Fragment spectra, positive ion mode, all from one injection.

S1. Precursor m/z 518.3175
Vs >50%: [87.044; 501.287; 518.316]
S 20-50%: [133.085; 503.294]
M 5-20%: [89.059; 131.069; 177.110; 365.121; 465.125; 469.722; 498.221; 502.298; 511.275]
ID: Ion C22H48NO12+, likely [M+NH4]+ of C22H44O12; structure open. Confidence 0.92. RT 3.3 min.
Assigned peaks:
m/z 87.044 C4H7O2+
m/z 89.059 C4H9O2+
m/z 501.287 C22H45O12+ loss of NH3
m/z 518.316 C22H48NO12+ (precursor)
Ranked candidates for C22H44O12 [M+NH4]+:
CC(=O)OCCOCCOCCOCCOCCOCCOCCOCCOCCOCCO (in silico) 0.11
COC(=O)CCOCCOCCOCCOCCOCCOCCOCCOCCOCCO 0.08
not listed 0.81

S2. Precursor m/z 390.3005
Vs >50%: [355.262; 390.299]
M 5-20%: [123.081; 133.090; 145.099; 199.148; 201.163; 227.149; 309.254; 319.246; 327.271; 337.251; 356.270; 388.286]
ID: Composition C24H40NO3+; not identified further. Confidence 0.99. RT 4.2 min.
Assigned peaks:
m/z 123.081 C8H11O+
m/z 199.148 C15H19+
m/z 201.163 C15H21+
m/z 337.251 C24H33O+ loss of 2 H2O + NH3
m/z 355.262 C24H35O2+ loss of H2O + NH3
m/z 356.270 C24H36O2+•
m/z 390.299 C24H40NO3+ (precursor)

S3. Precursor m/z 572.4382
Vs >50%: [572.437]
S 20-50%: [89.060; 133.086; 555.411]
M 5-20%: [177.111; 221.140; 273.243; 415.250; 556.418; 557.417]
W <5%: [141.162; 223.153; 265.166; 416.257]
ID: Composition C28H62NO10+; not identified further. Confidence 0.99. RT 5.9 min.
Assigned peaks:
m/z 89.060 C4H9O2+
m/z 177.111 C8H17O4+
m/z 221.140 C13H19NO2+•
m/z 223.153 C10H23O5+
m/z 265.166 C12H25O6+
m/z 273.243 C16H33O3+
m/z 555.411 C28H59O10+ loss of NH3
m/z 572.437 C28H62NO10+ (precursor)

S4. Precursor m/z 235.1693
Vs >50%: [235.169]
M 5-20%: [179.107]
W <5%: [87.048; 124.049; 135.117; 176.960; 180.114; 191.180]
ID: Composition C15H23O2+; not identified further. Confidence 0.91. RT 6.0 min.
Assigned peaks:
m/z 135.117 C10H15+
m/z 179.107 C11H15O2+ loss of C4H8
m/z 191.180 C14H23+ loss of CO2
m/z 235.169 C15H23O2+ (precursor)

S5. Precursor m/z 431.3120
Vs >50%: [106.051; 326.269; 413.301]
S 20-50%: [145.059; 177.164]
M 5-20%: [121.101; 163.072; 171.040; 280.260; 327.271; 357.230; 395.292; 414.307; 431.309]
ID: Ion C22H43N2O6+, likely [M+H]+ of C22H42N2O6; structure open. Confidence 0.96. RT 6.0 min.
Assigned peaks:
m/z 121.101 C9H13+
m/z 163.072 C5H11N2O4+
m/z 171.040 C6H7N2O4+
m/z 177.164 C13H21+
m/z 326.269 C19H36NO3+
m/z 395.292 C22H39N2O4+ loss of 2 H2O
m/z 413.301 C22H41N2O5+ loss of H2O
m/z 431.309 C22H43N2O6+ (precursor)
Ranked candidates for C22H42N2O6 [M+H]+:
N-3-hydroxy-13-methyl-hexadecanoyl glycyl-serine, CC(C)CCCCCCCCCCCC(O)CC(=O)NCC(=O)NC(CO)C(=O)O 0.22
CCCC(C)CCCCCCCCCC(O)CC(=O)NCC(=O)NC(CO)C(=O)O 0.04
CCCCCCCCCCCCCCC(O)CC(=O)NCC(=O)NC(CO)C(=O)O (in silico) 0.03
not listed 0.71

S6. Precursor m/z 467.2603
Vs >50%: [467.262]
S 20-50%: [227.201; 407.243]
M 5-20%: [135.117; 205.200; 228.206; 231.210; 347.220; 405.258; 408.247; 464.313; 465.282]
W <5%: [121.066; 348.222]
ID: Ion C23H40NaO8+, likely [M+Na]+ of C23H40O8; structure open. Confidence 0.91. RT 6.4 min.
Assigned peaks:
m/z 121.066 C8H9O+
m/z 135.117 C10H15+
m/z 227.201 C14H27O2+
m/z 231.210 C17H27+
m/z 405.258 C22H38NaO5+ loss of CH2O3
m/z 407.243 C23H35O6+ loss of H5NaO2
m/z 467.262 C23H40NaO8+ (precursor)

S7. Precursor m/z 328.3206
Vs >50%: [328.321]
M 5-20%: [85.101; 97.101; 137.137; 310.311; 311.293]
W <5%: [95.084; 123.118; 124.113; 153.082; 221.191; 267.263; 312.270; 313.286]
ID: NAE 18:0, CCCCCCCCCCCCCCCCCC(=O)NCCO or a close isomer (C20H41NO2, [M+H]+). Likely class: Organonitrogen compounds. Confidence 0.97. RT 7.4 min.
Assigned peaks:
m/z 85.101 C6H13+
m/z 97.101 C7H13+
m/z 124.113 C8H14N+
m/z 310.311 C20H40NO+ loss of H2O
m/z 311.293 C20H39O2+ loss of NH3
m/z 328.321 C20H42NO2+ (precursor)
Ranked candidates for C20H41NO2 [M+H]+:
NAE 18:0, CCCCCCCCCCCCCCCCCC(=O)NCCO 0.43
not listed 0.57

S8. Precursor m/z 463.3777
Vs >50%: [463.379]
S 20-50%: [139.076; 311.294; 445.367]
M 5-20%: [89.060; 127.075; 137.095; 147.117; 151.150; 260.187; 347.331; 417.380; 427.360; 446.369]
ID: Composition C29H51O4+; not identified further. Confidence 0.92. RT 8.5 min.
Assigned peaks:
m/z 127.075 C7H11O2+
m/z 137.095 C9H13O+
m/z 139.076 C8H11O2+
m/z 147.117 C11H15+
m/z 311.294 C20H39O2+
m/z 347.331 C24H43O+
m/z 445.367 C29H49O3+ loss of H2O
m/z 463.379 C29H51O4+ (precursor)

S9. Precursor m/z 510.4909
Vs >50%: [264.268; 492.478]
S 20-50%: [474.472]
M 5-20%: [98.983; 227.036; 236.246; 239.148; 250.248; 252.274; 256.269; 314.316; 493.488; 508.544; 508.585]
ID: [M+H]+ of Cer 18:1;O2/14:0, C32H63NO3 (rule-based lipid annotation). Double-bond positions are not determined. RT 9.3 min.
Assigned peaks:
m/z 264.268 C18H34N+
m/z 492.478 C32H62NO2+ loss of H2O

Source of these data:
Species: Homo sapiens
Acquired on: maXis impact HD
Preparation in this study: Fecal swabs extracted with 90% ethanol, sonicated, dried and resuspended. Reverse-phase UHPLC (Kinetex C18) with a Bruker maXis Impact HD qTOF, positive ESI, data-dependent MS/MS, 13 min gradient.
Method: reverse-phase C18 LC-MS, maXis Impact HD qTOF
Material: stool (fecal swab)
Extract: 90% ethanol-water
Project: American Gut Phase 1 - Metabolomics
